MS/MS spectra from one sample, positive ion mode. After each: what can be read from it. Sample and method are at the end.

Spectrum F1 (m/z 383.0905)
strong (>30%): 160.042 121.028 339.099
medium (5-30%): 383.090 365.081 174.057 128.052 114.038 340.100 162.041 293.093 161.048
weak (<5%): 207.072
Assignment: Likely formula C16H18N2O7S ([M+H]+, ion C16H19N2O7S+). Class: Carboxylic acids and derivatives. Elutes at 2.7 min.
Candidates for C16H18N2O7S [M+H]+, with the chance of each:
CC1(C)SC(C(NC(=O)C(=O)c2ccc(O)cc2)C(=O)O)NC1C(=O)O (in silico): 0.22
not listed: 0.78
Peak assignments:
114.038: C5H8NS+
121.028: C7H5O2+
128.052: C6H10NS+
160.042: C6H10NO2S+
174.057: C7H12NO2S+
339.099: C15H19N2O5S+ loss of CO2
365.081: C16H17N2O6S+ loss of H2O
383.090: C16H19N2O7S+ (precursor)

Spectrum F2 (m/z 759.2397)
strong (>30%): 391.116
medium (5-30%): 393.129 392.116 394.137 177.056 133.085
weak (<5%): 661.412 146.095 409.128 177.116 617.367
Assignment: Composition C42H40NaO12+; not identified further. Class: Diarylheptanoids. Elutes at 4.2 min.
Peak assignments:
392.116: C28H17NaO+•
409.128: C23H21O7+

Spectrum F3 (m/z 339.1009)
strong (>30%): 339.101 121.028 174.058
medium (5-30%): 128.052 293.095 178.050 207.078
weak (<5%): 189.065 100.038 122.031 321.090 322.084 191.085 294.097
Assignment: Likely formula C15H18N2O5S ([M+H]+, ion C15H19N2O5S+). Class: Carboxylic acids and derivatives. Elutes at 2.9 min.
Candidates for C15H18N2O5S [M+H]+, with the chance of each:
CC1(C)SC(CNC(=O)C(=O)c2ccc(O)cc2)NC1C(=O)O (in silico): 0.12
CC1(C)SC(C(C=O)NC(=O)c2ccccc2O)NC1C(=O)O (in silico): 0.04
not listed: 0.84
Peak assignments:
100.038: C4H6NO2+
121.028: C7H5O2+
128.052: C6H10NS+
174.058: C7H12NO2S+
178.050: C9H8NO3+
189.065: C10H9N2O2+
293.095: C14H17N2O3S+ loss of CH2O2
321.090: C15H17N2O4S+ loss of H2O
339.101: C15H19N2O5S+ (precursor)

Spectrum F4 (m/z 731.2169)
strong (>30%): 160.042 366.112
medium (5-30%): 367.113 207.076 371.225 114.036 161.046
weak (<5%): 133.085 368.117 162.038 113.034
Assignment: Composition C32H39N6O10S2+; not identified further. Class: Peptidomimetics. Elutes at 2.5 min.
Peak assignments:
114.036: C5H8NS+
133.085: C6H13O3+
160.042: C6H10NO2S+
207.076: C10H11N2O3+

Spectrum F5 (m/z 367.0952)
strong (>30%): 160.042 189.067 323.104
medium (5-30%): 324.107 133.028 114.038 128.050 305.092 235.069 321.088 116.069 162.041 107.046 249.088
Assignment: Likely formula C16H18N2O6S ([M+H]+, ion C16H19N2O6S+). Elutes at 0.7 min.
Peak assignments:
128.050: C9H6N+
133.028: C8H5O2+
160.042: C6H10NO2S+
249.088: C12H13N2O4+
321.088: C15H17N2O4S+ loss of CH2O2
323.104: C15H19N2O4S+ loss of CO2

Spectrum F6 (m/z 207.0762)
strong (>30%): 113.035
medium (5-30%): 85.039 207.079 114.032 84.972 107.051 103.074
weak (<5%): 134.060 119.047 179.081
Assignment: Likely formula C10H10N2O3 ([M+H]+, ion C10H11N2O3+). Elutes at 2.5 min.
Peak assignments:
85.039: C3H5N2O+
113.035: C4H5N2O2+ loss of C6H6O
134.060: C8H8NO+ loss of C2H3NO2
179.081: C9H11N2O2+ loss of CO

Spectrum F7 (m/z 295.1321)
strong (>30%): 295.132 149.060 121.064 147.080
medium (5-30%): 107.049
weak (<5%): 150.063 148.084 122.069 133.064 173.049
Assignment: Composition C19H19O3+; not identified further. Elutes at 4.5 min.
Peak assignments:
107.049: C7H7O+
121.064: C8H9O+
147.080: C10H11O+
149.060: C9H9O2+
295.132: C19H19O3+ (precursor)

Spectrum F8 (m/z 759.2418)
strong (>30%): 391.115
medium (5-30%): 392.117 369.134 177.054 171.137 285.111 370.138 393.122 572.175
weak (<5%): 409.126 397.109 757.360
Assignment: Composition C42H40NaO12+; not identified further. Class: Diarylheptanoids. Elutes at 5.1 min.
Peak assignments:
171.137: C10H19O2+
177.054: C10H9O3+
285.111: C17H17O4+

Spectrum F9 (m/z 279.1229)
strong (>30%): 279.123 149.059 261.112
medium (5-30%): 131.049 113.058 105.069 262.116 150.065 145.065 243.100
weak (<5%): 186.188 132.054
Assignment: Likely formula C15H18O5 ([M+H]+, ion C15H19O5+). Elutes at 3.7 min.
Candidates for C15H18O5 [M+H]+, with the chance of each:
CC(CC(=O)CC(C)c1ccc(C(=O)O)cc1)C(=O)O (in silico): 0.15
not listed: 0.85
Peak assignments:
105.069: C8H9+
131.049: C9H7O+
145.065: C10H9O+
149.059: C9H9O2+
243.100: C15H15O3+ loss of 2 H2O
261.112: C15H17O4+ loss of H2O
279.123: C15H19O5+ (precursor)

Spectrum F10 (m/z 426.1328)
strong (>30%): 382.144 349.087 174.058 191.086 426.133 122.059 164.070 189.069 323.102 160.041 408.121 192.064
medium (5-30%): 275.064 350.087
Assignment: Likely formula C18H23N3O7S ([M+H]+, ion C18H24N3O7S+). Class: Carboxylic acids and derivatives. Elutes at 2.1 min.
Candidates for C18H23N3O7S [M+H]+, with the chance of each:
CC(=O)NC(C(=O)NC(C(=O)O)C1NC(C(=O)O)C(C)(C)S1)c1ccc(O)cc1 (in silico): 0.09
CC(=O)NC(C(=O)NC(C=NC(C(=O)O)C(C)(C)S)C(=O)O)c1ccc(O)cc1 (in silico): 0.04
not listed: 0.87
Peak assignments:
122.059: C7H8NO+
160.041: C6H10NO2S+
164.070: C9H10NO2+
174.058: C7H12NO2S+
191.086: C15H11+
192.064: C10H10NO3+
275.064: C17H11N2S+
323.102: C18H15N2O4+
382.144: C17H24N3O5S+ loss of CO2
408.121: C18H22N3O6S+ loss of H2O
426.133: C18H24N3O7S+ (precursor)

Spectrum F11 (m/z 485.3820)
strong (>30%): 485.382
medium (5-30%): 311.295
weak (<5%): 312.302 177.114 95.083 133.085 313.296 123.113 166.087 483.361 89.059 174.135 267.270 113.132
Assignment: Composition C28H53O6+; not identified further. Elutes at 7.9 min.
Peak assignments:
113.132: C8H17+
311.295: C20H39O2+
485.382: C28H53O6+ (precursor)

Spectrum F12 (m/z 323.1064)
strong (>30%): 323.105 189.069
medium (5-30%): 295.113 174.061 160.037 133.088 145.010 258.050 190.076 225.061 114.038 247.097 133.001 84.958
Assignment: Composition C15H19N2O4S+; not identified further. This ion alone may not settle the call. Elutes at 1.9 min.
Peak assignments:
145.010: C9H5S+
189.069: C7H13N2O2S+
225.061: C14H11NS+•
247.097: C14H15O4+ loss of CH4N2S
323.105: C15H19N2O4S+ (precursor)

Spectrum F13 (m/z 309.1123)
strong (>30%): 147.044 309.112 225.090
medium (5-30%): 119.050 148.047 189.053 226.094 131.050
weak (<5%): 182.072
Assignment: [M+H]+ of Bisdemethoxycurcumin (C19H16O4); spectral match. O=C(C=Cc1ccc(O)cc1)CC(=O)C=Cc1ccc(O)cc1 Could also be 5-hydroxy-1,7-bis(4-hydroxyphenyl)hepta-1,4,6-trien-3-one (O=C(C=Cc1ccc(O)cc1)C=C(O)C=Cc1ccc(O)cc1). Class: Phenylpropanoids and polyketides > Diarylheptanoids. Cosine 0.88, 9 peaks. Elutes at 4.9 min.
Peak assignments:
119.050: C8H7O+
131.050: C9H7O+
147.044: C9H7O2+
189.053: C11H9O3+
225.090: C15H13O2+ loss of C4H4O2
309.112: C19H17O4+ (precursor)

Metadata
Species: Homo sapiens
MS platform: maXis
Preparation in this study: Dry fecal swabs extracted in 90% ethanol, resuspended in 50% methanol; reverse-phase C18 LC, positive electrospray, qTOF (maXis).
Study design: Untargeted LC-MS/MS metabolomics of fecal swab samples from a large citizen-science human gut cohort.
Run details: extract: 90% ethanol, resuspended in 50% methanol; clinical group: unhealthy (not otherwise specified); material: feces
Title: AmericanGut3K dataset
